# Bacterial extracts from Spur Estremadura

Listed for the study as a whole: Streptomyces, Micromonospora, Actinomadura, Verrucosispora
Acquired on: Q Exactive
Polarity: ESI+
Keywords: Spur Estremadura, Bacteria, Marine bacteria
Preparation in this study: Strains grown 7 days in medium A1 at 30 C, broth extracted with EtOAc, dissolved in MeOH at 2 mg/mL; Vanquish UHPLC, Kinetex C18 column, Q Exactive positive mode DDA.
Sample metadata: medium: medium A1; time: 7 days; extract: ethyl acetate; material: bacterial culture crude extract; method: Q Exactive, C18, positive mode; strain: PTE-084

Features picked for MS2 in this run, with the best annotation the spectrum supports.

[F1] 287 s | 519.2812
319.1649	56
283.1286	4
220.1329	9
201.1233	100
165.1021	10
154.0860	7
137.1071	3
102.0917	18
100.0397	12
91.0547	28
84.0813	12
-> C26H39N4O7+; most likely C26H38N4O7 as [M+H]+. No structure assigned. Class: Benzene and substituted derivatives.
Assigned peaks: 319.1649 = C17H23N2O4+; 283.1286 = C13H19N2O5+; 220.1329 = C13H18NO2+; 201.1233 = C9H17N2O3+; 165.1021 = C9H13N2O+; 154.0860 = C8H12NO2+; 102.0917 = C5H12NO+; 100.0397 = C4H6NO2+; 91.0547 = C7H7+; 84.0813 = C5H10N+
Structure candidates, most likely first: O=C(CCC(=O)N(O)CCCCCN1C(=O)CCC1=O)NCCCCCN(O)C(=O)Cc1ccccc1 as [M+H]+ 43%; O=C(O)CCC(=O)NCCCCCN(O)C(=O)CCC(=O)NCCCCCN(O)C(=O)Cc1ccccc1 as [M+H-H2O]+ 8%; something else 49%

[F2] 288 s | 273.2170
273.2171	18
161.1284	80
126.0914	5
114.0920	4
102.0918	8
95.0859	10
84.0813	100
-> C14H29N2O3+; most likely C14H28N2O3 as [M+H]+. No structure assigned.
Assigned peaks: 273.2171 = C14H29N2O3+ precursor; 161.1284 = C7H17N2O2+ (loss of C7H12O); 126.0914 = C7H12NO+ (loss of C7H17NO2); 102.0918 = C5H12NO+ (loss of C9H17NO2); 95.0859 = C7H11+ (loss of C7H18N2O3); 84.0813 = C5H10N+ (loss of C9H19NO3)

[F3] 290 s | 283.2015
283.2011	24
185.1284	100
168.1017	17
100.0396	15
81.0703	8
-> C15H27N2O3+; most likely C15H26N2O3 as [M+H]+. No structure assigned.
Assigned peaks: 283.2011 = C15H27N2O3+ precursor; 185.1284 = C9H17N2O2+ (loss of C6H10O); 168.1017 = C9H14NO2+ (loss of C6H13NO); 100.0396 = C4H6NO2+ (loss of C11H21NO); 81.0703 = C6H9+

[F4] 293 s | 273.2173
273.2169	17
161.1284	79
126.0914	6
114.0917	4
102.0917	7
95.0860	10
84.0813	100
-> C14H29N2O3+; most likely C14H28N2O3 as [M+H]+. No structure assigned.
Assigned peaks: 273.2169 = C14H29N2O3+ precursor; 161.1284 = C7H17N2O2+ (loss of C7H12O); 126.0914 = C7H12NO+ (loss of C7H17NO2); 102.0917 = C5H12NO+ (loss of C9H17NO2); 95.0860 = C7H11+ (loss of C7H18N2O3); 84.0813 = C5H10N+ (loss of C9H19NO3)

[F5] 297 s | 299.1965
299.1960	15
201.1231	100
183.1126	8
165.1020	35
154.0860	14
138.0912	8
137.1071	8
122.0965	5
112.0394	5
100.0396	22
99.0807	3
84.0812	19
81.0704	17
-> Ion formula C15H27N2O4+; adduct and structure open.
Assigned peaks: 299.1960 = C15H27N2O4+ precursor; 201.1231 = C9H17N2O3+ (loss of C6H10O); 183.1126 = C9H15N2O2+ (loss of C6H12O2); 165.1020 = C9H13N2O+ (loss of C6H14O3); 154.0860 = C8H12NO2+ (loss of C7H15NO2); 138.0912 = C8H12NO+ (loss of C7H15NO3); 137.1071 = C8H13N2+ (loss of C7H14O4); 122.0965 = C8H12N+ (loss of C7H15NO4); 112.0394 = C5H6NO2+ (loss of C10H21NO2); 100.0396 = C4H6NO2+ (loss of C11H21NO2); 84.0812 = C5H10N+; 81.0704 = C6H9+

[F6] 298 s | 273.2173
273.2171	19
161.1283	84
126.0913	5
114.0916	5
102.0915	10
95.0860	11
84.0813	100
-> C14H29N2O3+; most likely C14H28N2O3 as [M+H]+. No structure assigned.
Assigned peaks: 273.2171 = C14H29N2O3+ precursor; 161.1283 = C7H17N2O2+ (loss of C7H12O); 126.0913 = C7H12NO+ (loss of C7H17NO2); 114.0916 = C6H12NO+ (loss of C8H17NO2); 102.0915 = C5H12NO+ (loss of C9H17NO2); 95.0860 = C7H11+ (loss of C7H18N2O3); 84.0813 = C5H10N+ (loss of C9H19NO3)

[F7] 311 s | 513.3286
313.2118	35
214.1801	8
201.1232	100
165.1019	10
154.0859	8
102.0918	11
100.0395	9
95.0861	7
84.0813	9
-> C25H45N4O7+; most likely C25H44N4O7 as [M+H]+. No structure assigned.
Assigned peaks: 313.2118 = C16H29N2O4+; 214.1801 = C12H24NO2+; 201.1232 = C9H17N2O3+; 165.1019 = C9H13N2O+; 154.0859 = C8H12NO2+; 102.0918 = C5H12NO+; 100.0395 = C4H6NO2+; 95.0861 = C7H11+; 84.0813 = C5H10N+

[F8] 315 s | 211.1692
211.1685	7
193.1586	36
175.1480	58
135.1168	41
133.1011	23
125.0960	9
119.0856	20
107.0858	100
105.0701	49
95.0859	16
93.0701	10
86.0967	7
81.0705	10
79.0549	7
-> C13H23O2+; most likely C13H22O2 as [M+H]+. No structure assigned.
Assigned peaks: 211.1685 = C13H23O2+ precursor; 193.1586 = C13H21O+ (loss of H2O); 175.1480 = C13H19+ (loss of 2 H2O); 135.1168 = C10H15+ (loss of C3H8O2); 133.1011 = C10H13+ (loss of C3H10O2); 125.0960 = C8H13O+ (loss of C5H10O); 107.0858 = C8H11+ (loss of C5H12O2); 105.0701 = C8H9+ (loss of C5H14O2); 95.0859 = C7H11+ (loss of C6H12O2); 93.0701 = C7H9+ (loss of C6H14O2); 81.0705 = C6H9+ (loss of C7H14O2); 79.0549 = C6H7+ (loss of C7H16O2)

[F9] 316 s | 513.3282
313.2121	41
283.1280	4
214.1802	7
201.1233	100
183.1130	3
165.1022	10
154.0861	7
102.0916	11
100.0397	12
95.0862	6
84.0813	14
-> C25H45N4O7+; most likely C25H44N4O7 as [M+H]+. No structure assigned.
Assigned peaks: 313.2121 = C16H29N2O4+; 214.1802 = C12H24NO2+; 201.1233 = C9H17N2O3+; 165.1022 = C9H13N2O+; 154.0861 = C8H12NO2+; 102.0916 = C5H12NO+; 100.0397 = C4H6NO2+; 95.0862 = C7H11+; 84.0813 = C5H10N+

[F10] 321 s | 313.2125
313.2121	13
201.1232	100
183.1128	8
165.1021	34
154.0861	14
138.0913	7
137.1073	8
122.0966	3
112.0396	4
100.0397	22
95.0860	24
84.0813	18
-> Tentative composition C16H29N2O4+.
Assigned peaks: 313.2121 = C16H29N2O4+ precursor; 201.1232 = C9H17N2O3+ (loss of C7H12O); 183.1128 = C9H15N2O2+ (loss of C7H14O2); 165.1021 = C9H13N2O+ (loss of C7H16O3); 154.0861 = C8H12NO2+ (loss of C8H17NO2); 138.0913 = C8H12NO+ (loss of C8H17NO3); 137.1073 = C8H13N2+ (loss of C8H16O4); 100.0397 = C4H6NO2+; 95.0860 = C7H11+; 84.0813 = C5H10N+

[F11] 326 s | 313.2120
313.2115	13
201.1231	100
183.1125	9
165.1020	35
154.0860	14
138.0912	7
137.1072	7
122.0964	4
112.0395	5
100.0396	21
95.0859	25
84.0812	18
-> Tentative composition C16H29N2O4+. May be an in-source fragment.
Assigned peaks: 313.2115 = C16H29N2O4+ precursor; 201.1231 = C9H17N2O3+ (loss of C7H12O); 183.1125 = C9H15N2O2+ (loss of C7H14O2); 165.1020 = C9H13N2O+ (loss of C7H16O3); 154.0860 = C8H12NO2+ (loss of C8H17NO2); 138.0912 = C8H12NO+ (loss of C8H17NO3); 137.1072 = C8H13N2+ (loss of C8H16O4); 122.0964 = C8H12N+ (loss of C8H17NO4); 112.0395 = C5H6NO2+; 100.0396 = C4H6NO2+; 95.0859 = C7H11+; 84.0812 = C5H10N+

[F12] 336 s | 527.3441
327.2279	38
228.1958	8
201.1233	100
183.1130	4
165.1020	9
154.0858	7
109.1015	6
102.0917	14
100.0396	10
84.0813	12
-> C26H47N4O7+; most likely C26H46N4O7 as [M+H]+. No structure assigned.
Assigned peaks: 327.2279 = C17H31N2O4+; 228.1958 = C13H26NO2+; 201.1233 = C9H17N2O3+; 165.1020 = C9H13N2O+; 154.0858 = C8H12NO2+; 109.1015 = C8H13+; 102.0917 = C5H12NO+; 100.0396 = C4H6NO2+; 84.0813 = C5H10N+

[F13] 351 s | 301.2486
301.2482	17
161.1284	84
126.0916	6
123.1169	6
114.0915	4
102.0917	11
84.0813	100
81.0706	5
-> C16H33N2O3+; most likely C16H32N2O3 as [M+H]+. No structure assigned.
Assigned peaks: 301.2482 = C16H33N2O3+ precursor; 161.1284 = C7H17N2O2+ (loss of C9H16O); 126.0916 = C7H12NO+ (loss of C9H21NO2); 123.1169 = C9H15+ (loss of C7H18N2O3); 114.0915 = C6H12NO+ (loss of C10H21NO2); 102.0917 = C5H12NO+ (loss of C11H21NO2); 84.0813 = C5H10N+; 81.0706 = C6H9+

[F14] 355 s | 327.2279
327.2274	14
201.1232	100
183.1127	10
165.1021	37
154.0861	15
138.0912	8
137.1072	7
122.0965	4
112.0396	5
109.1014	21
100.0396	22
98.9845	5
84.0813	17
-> Ion formula C17H31N2O4+; adduct and structure open.
Assigned peaks: 327.2274 = C17H31N2O4+ precursor; 201.1232 = C9H17N2O3+ (loss of C8H14O); 183.1127 = C9H15N2O2+ (loss of C8H16O2); 165.1021 = C9H13N2O+ (loss of C8H18O3); 154.0861 = C8H12NO2+ (loss of C9H19NO2); 138.0912 = C8H12NO+ (loss of C9H19NO3); 137.1072 = C8H13N2+ (loss of C9H18O4); 122.0965 = C8H12N+; 112.0396 = C5H6NO2+; 109.1014 = C8H13+; 100.0396 = C4H6NO2+; 84.0813 = C5H10N+

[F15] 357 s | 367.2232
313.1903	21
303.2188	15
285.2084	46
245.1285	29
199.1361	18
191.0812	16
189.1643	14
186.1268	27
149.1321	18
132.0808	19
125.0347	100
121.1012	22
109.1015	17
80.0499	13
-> C19H31N2O5+; most likely C19H30N2O5 as [M+H]+. No structure assigned.
Assigned peaks: 313.1903 = C19H25N2O2+ (loss of 3 H2O); 199.1361 = C14H17N+•; 191.0812 = C10H11N2O2+ (loss of C9H20O3); 189.1643 = C14H21+ (loss of C5H10N2O5); 149.1321 = C11H17+; 132.0808 = C9H10N+; 125.0347 = C5H5N2O2+; 121.1012 = C9H13+; 109.1015 = C8H13+; 80.0499 = C5H6N+
Structure candidates for C19H30N2O5 [M+H]+, most likely first: Heronapyrrole D, CC(=CCc1c[nH]c([N+](=O)[O-])c1)CCC(O)C1(C)CCC(C(C)(C)O)O1 13%; something else 87%

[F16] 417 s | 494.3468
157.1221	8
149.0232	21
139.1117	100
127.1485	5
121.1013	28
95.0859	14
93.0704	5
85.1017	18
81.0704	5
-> Ion formula C28H48NO6+; adduct and structure open.
Assigned peaks: 157.1221 = C9H17O2+; 149.0232 = C8H5O3+; 139.1117 = C9H15O+; 127.1485 = C9H19+; 121.1013 = C9H13+; 95.0859 = C7H11+; 93.0704 = C7H9+; 85.1017 = C6H13+; 81.0704 = C6H9+

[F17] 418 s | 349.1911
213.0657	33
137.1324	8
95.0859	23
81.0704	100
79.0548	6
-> C22H25N2O2+; most likely C22H24N2O2 as [M+H]+. No structure assigned.
Assigned peaks: 213.0657 = C12H9N2O2+ (loss of C10H16); 137.1324 = C10H17+; 95.0859 = C7H11+; 81.0704 = C6H9+; 79.0548 = C6H7+
Structure candidates for C22H24N2O2 [M+H]+, most likely first: 1-hydroxy-7-oxolavanducyanin, CC1=C(Cn2c3cc(=O)ccc-3nc3c(O)cccc32)CCC(C)(C)C1 14%; Phenaziterpene A, CC(C)=CCCC(C)=CCOc1cccc2nc3c(O)cccc3nc12 5%; Phenazine SC, CC(C)=CCCC(C)=CCOc1ccc(O)c2nc3ccccc3nc12 4%; something else 77%

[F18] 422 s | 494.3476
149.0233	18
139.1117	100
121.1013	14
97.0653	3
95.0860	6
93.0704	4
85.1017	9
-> Ion formula C28H48NO6+; adduct and structure open.
Assigned peaks: 149.0233 = C8H5O3+; 139.1117 = C9H15O+; 121.1013 = C9H13+; 95.0860 = C7H11+; 85.1017 = C6H13+

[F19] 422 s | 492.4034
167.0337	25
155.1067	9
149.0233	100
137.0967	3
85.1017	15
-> C30H54NO4+; most likely C30H50O4 as [M+NH4]+. No structure assigned. Class: Benzene and substituted derivatives.
Assigned peaks: 167.0337 = C8H7O4+; 155.1067 = C9H15O2+; 149.0233 = C8H5O3+; 85.1017 = C6H13+
Structure candidates for C30H50O4 [M+NH4]+, most likely first: Diundecyl phthalate, CCCCCCCCCCCOC(=O)c1ccccc1C(=O)OCCCCCCCCCCC 4%; bis(9-methyldecyl) benzene-1,4-dicarboxylate, CC(C)CCCCCCCCOC(=O)c1ccc(C(=O)OCCCCCCCCC(C)C)cc1 3%; CCCCCCCCCCCCOC(=O)c1ccc(C(=O)OCCCCCCCCCC)cc1 (in silico) 3%; something else 90%

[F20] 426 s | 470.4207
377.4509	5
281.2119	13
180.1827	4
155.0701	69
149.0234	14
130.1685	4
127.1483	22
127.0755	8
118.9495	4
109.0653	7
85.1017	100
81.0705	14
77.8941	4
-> Ion formula C28H56NO4+; adduct and structure open. Class: Fatty Acyls.
Assigned peaks: 155.0701 = C8H11O3+; 127.1483 = C9H19+; 127.0755 = C7H11O2+; 109.0653 = C7H9O+; 85.1017 = C6H13+; 81.0705 = C6H9+
